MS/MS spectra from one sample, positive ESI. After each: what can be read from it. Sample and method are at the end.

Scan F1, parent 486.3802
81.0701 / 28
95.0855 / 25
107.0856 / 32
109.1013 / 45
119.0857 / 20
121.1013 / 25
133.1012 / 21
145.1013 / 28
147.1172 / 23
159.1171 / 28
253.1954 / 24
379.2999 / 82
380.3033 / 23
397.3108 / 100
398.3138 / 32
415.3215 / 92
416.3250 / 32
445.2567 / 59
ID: Likely formula C27H48O6 ([M+NH4]+, ion C27H52NO6+). Likely class: Steroids and steroid derivatives. It comes off at 206 s.
Annotated peaks: 81.0701 = C6H9+; 95.0855 = C7H11+; 107.0856 = C8H11+; 109.1013 = C8H13+; 119.0857 = C9H11+; 133.1012 = C10H13+; 145.1013 = C11H13+; 147.1172 = C11H15+; 159.1171 = C12H15+; 253.1954 = C19H25+; 397.3108 = C27H41O2+ (loss of H11NO4); 415.3215 = C27H43O3+ (loss of H9NO3)

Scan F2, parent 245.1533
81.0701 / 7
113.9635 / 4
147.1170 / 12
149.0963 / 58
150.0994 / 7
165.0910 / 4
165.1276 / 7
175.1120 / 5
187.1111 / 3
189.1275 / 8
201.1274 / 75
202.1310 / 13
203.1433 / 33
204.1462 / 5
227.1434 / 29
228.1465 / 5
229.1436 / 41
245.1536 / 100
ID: Ion formula C16H21O2+; adduct and structure open. It comes off at 207 s.
Annotated peaks: 81.0701 = C6H9+; 147.1170 = C11H15+ (loss of C5H6O2); 149.0963 = C10H13O+ (loss of C6H8O); 165.0910 = C10H13O2+ (loss of C6H8); 165.1276 = C11H17O+ (loss of C5H4O); 175.1120 = C12H15O+ (loss of C4H6O); 187.1111 = C13H15O+ (loss of C3H6O); 189.1275 = C13H17O+ (loss of C3H4O); 201.1274 = C14H17O+ (loss of C2H4O); 203.1433 = C14H19O+ (loss of C2H2O); 227.1434 = C16H19O+ (loss of H2O); 245.1536 = precursor

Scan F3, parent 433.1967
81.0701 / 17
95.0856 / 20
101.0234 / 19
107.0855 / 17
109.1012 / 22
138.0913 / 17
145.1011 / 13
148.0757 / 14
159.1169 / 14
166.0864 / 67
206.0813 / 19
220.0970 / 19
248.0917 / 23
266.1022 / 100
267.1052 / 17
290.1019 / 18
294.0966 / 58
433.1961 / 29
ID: Ion formula C22H29N2O7+; adduct and structure open. It comes off at 207 s.
Annotated peaks: 81.0701 = C6H9+; 95.0856 = C7H11+; 101.0234 = C4H5O3+; 107.0855 = C8H11+; 109.1012 = C8H13+; 138.0913 = C8H12NO+; 145.1011 = C11H13+; 148.0757 = C9H10NO+; 159.1169 = C12H15+; 166.0864 = C9H12NO2+; 206.0813 = C11H12NO3+; 220.0970 = C12H14NO3+; 248.0917 = C13H14NO4+; 266.1022 = C13H16NO5+; 290.1019 = C15H16NO5+; 294.0966 = C14H16NO6+; 433.1961 = precursor

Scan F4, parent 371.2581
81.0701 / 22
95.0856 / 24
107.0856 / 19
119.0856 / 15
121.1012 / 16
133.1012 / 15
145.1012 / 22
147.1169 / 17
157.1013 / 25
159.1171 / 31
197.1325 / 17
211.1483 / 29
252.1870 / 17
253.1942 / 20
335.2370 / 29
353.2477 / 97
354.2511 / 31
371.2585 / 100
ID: Ion formula C24H35O3+; adduct and structure open. Likely class: Steroids and steroid derivatives. It comes off at 208 s.
Annotated peaks: 81.0701 = C6H9+; 95.0856 = C7H11+; 107.0856 = C8H11+; 119.0856 = C9H11+; 133.1012 = C10H13+; 145.1012 = C11H13+; 147.1169 = C11H15+; 157.1013 = C12H13+; 159.1171 = C12H15+; 197.1325 = C15H17+; 211.1483 = C16H19+; 252.1870 = C19H24+•; 253.1942 = C19H25+; 335.2370 = C24H31O+ (loss of 2 H2O); 353.2477 = C24H33O2+ (loss of H2O); 371.2585 = precursor

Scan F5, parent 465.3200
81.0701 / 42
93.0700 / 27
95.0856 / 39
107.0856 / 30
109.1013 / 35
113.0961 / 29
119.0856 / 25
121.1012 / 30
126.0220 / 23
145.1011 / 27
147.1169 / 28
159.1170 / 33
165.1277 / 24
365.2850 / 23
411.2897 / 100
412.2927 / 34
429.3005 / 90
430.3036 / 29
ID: Likely formula C27H44O6 ([M+H]+, ion C27H45O6+). It comes off at 210 s.
Possible structures for C27H44O6 [M+H]+ (probability): Ecdysone, CC(C(O)CCC(C)(C)O)C1CCC2(O)C3=CC(=O)C4CC(O)C(O)CC4(C)C3CCC12C: 0.11; 2-Deoxy-20-hydroxyecdysone, CC(C)(O)CCC(O)C(C)(O)C1CCC2(O)C3=CC(=O)C4CC(O)CCC4(C)C3CCC12C: 0.04; not listed: 0.85
Annotated peaks: 81.0701 = C6H9+; 93.0700 = C7H9+; 95.0856 = C7H11+; 107.0856 = C8H11+; 109.1013 = C8H13+; 113.0961 = C7H13O+; 119.0856 = C9H11+; 145.1011 = C11H13+; 147.1169 = C11H15+; 159.1170 = C12H15+; 165.1277 = C11H17O+; 365.2850 = C26H37O+; 411.2897 = C27H39O3+ (loss of 3 H2O); 429.3005 = C27H41O4+ (loss of 2 H2O)

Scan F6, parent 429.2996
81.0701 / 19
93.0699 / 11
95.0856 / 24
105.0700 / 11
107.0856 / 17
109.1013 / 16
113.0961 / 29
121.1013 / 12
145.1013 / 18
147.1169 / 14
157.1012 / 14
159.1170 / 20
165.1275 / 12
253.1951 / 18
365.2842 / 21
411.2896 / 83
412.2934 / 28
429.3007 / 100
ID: Ion formula C27H41O4+; adduct and structure open. It comes off at 210 s.
Annotated peaks: 81.0701 = C6H9+; 93.0699 = C7H9+; 95.0856 = C7H11+; 105.0700 = C8H9+; 107.0856 = C8H11+; 109.1013 = C8H13+; 113.0961 = C7H13O+; 145.1013 = C11H13+; 147.1169 = C11H15+; 157.1012 = C12H13+; 159.1170 = C12H15+; 165.1275 = C11H17O+; 253.1951 = C19H25+; 365.2842 = C26H37O+ (loss of CH2O2 + H2O); 411.2896 = C27H39O3+ (loss of H2O); 429.3007 = precursor

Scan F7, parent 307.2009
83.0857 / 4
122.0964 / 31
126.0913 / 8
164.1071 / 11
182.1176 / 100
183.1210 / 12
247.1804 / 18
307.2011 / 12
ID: Tentative composition C17H27N2O3+. It comes off at 210 s.
Annotated peaks: 83.0857 = C6H11+; 122.0964 = C8H12N+; 126.0913 = C7H12NO+; 164.1071 = C10H14NO+; 182.1176 = C10H16NO2+; 247.1804 = C15H23N2O+ (loss of C2H4O2); 307.2011 = precursor

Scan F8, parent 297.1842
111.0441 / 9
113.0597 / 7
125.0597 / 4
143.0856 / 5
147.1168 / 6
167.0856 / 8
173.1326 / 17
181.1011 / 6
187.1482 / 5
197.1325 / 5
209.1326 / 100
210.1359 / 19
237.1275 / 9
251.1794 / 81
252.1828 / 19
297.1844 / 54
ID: Ion formula C20H25O2+; adduct and structure open. It comes off at 210 s.
Annotated peaks: 111.0441 = C6H7O2+; 113.0597 = C6H9O2+; 125.0597 = C7H9O2+; 143.0856 = C11H11+; 147.1168 = C11H15+; 167.0856 = C13H11+; 173.1326 = C13H17+; 181.1011 = C14H13+; 187.1482 = C14H19+; 197.1325 = C15H17+; 209.1326 = C16H17+ (loss of C4H8O2); 237.1275 = C17H17O+ (loss of C3H8O); 251.1794 = C19H23+ (loss of CH2O2); 297.1844 = precursor

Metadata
Organism or sample type: Rattus norvegicus
MS platform: Q Exactive
Sample: material: feces
Dataset: ONR RatStudy
Keywords: Sleep Deprivation
Repository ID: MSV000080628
